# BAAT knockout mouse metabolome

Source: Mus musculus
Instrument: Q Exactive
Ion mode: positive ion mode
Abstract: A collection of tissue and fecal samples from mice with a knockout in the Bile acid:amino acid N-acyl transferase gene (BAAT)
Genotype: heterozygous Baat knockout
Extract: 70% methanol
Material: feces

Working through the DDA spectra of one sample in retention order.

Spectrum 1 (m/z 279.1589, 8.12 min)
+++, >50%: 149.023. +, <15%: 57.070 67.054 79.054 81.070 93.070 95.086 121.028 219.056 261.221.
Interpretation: Formula C16H22O4, ion [M+H]+. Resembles Dibutyl phthalate (CCCCOC(=O)c1ccccc1C(=O)OCCCC) but not peak for peak; possibly an isomer.
Assigned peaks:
  57.070 C4H9+
  67.054 C5H7+
  79.054 C6H7+
  81.070 C6H9+
  95.086 C7H11+
  121.028 C7H5O2+
  149.023 C8H5O3+

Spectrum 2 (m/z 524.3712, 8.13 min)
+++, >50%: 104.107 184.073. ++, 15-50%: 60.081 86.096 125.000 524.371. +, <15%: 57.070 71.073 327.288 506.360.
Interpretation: [M+H]+ of LPC 18:0, C26H54NO7P (rule-based lipid annotation).
Assigned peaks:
  57.070 C4H9+
  60.081 C3H10N+
  86.096 C5H12N+
  104.107 C5H14NO+
  125.000 C2H6O4P+
  184.073 C5H15NO4P+
  327.288 C20H39O3+
  506.360 C26H53NO6P+
  524.371 precursor

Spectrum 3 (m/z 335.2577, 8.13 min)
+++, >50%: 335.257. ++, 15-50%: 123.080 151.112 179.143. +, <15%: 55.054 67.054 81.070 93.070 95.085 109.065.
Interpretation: The ion is C21H35O3+. (p = 1.00).
Assigned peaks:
  55.054 C4H7+
  67.054 C5H7+
  81.070 C6H9+
  93.070 C7H9+
  95.085 C7H11+
  109.065 C7H9O+
  123.080 C8H11O+
  151.112 C10H15O+
  179.143 C12H19O+
  335.257 precursor

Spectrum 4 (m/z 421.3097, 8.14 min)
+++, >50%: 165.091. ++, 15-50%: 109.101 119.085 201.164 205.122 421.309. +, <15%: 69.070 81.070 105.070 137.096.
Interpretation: Ion formula probably C29H41O2+. (p = 0.54).
Assigned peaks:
  69.070 C5H9+
  81.070 C6H9+
  105.070 C8H9+
  109.101 C8H13+
  119.085 C9H11+
  137.096 C9H13O+
  165.091 C10H13O2+
  201.164 C15H21+
  205.122 C13H17O2+
  421.309 precursor

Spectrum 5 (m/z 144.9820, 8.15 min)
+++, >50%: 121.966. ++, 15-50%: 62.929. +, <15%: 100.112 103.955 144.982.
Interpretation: Unknown.
